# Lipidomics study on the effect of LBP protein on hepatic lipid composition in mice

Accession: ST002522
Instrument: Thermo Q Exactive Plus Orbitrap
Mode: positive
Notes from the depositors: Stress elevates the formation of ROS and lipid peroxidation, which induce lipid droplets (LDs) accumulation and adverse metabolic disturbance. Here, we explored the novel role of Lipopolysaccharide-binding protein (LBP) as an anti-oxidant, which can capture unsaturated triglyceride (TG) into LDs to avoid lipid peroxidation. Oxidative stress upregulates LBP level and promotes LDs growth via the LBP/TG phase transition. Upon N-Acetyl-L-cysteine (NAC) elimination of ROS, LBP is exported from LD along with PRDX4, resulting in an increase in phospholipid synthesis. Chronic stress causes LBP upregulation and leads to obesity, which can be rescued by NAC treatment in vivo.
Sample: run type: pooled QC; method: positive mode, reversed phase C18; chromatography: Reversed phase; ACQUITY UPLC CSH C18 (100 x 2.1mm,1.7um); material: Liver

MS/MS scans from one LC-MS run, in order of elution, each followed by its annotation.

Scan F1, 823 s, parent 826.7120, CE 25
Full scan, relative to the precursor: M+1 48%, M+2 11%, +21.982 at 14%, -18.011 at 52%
(264.268,999) [C18H34N+] (646.649,169) [C43H84NO2+] (808.700,127) [C49H94NO7+] (282.279,98) [C18H36NO+] (628.639,96) [C43H82NO+] (252.268,74) [C17H34N+]
Annotation?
Level 3: HexCer 18:1;O2/25:0 | C49H95NO8 | [M+H]+. Double-bond positions are not determined.

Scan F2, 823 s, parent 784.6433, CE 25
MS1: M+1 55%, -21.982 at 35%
(184.073,999) (439.377,739) [C27H51O4+] (95.086,186) [C7H11+] (81.070,168) [C6H9+] (601.518,143) [C39H69O4+] (539.409,138) [C35H55O4+] (109.101,126) [C8H13+] (487.378,120) [C31H51O4+] (595.470,115) (599.502,108) (121.101,89) [C9H13+] (93.070,87) [C7H9+] (155.142,84) [C10H19O+] (185.076,84) (511.378,82) [C33H51O4+] (91.055,79) [C7H7+] (573.485,67) (623.504,66) [C41H67O4+] (127.112,64) [C8H15O+] (85.102,63) [C6H13+] (119.085,62) [C9H11+] (131.085,61) [C10H11+] (133.101,61) [C10H13+] (79.055,60) [C6H7+] (107.086,59) [C8H11+] (293.226,55) [C22H29+] (151.112,55) [C10H15O+] (83.086,54) [C6H11+] (123.117,53) [C9H15+] (211.205,52) [C14H27O+] (311.233,50) (135.117,49) [C10H15+] (547.470,49) (105.070,48) [C8H9+] (517.421,43) (97.101,43) [C7H13+]
Identity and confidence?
Lipid: TG 46:6 (C49H82O6, [M+NH4]+). Sum composition; the individual chains are not resolved.

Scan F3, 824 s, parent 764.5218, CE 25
(102.128,999) [C6H16N+] (623.502,486)
What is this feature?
Ion C43H75NO8P+, likely [M+H]+ of C43H74NO8P; structure open.

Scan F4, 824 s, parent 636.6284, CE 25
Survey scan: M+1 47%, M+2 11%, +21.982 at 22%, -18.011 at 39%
(264.268,999) [C18H34N+] (282.278,161) [C18H36NO+] (339.288,138) [C21H39O3+] (618.617,137) (250.252,119) [C17H32N+] (337.273,109) [C21H37O3+] (601.518,101) (252.268,88) [C17H34N+] (600.607,41) [C41H78NO+]
Annotation?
Head-group and chain ions give ceramide: Cer 18:1;O2/23:0, C41H81NO3, [M+H]+.

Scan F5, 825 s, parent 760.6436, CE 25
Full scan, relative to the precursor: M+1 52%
(184.073,999) (463.377,291) [C29H51O4+] (599.503,172) [C39H67O4+] (465.393,120) [C29H53O4+] (491.409,88) [C31H55O4+] (461.362,72) [C29H49O4+] (571.472,71) [C37H63O4+] (95.086,70) [C7H11+] (81.070,69) [C6H9+] (545.455,60) [C35H61O4+] (109.101,54) [C8H13+] (127.112,51) [C8H15O+] (489.394,50) [C31H53O4+] (185.076,44) (86.097,42)
Best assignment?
triacylglycerol; TG 44:4; C47H82O6; [M+NH4]+. Sum composition; the individual chains are not resolved.
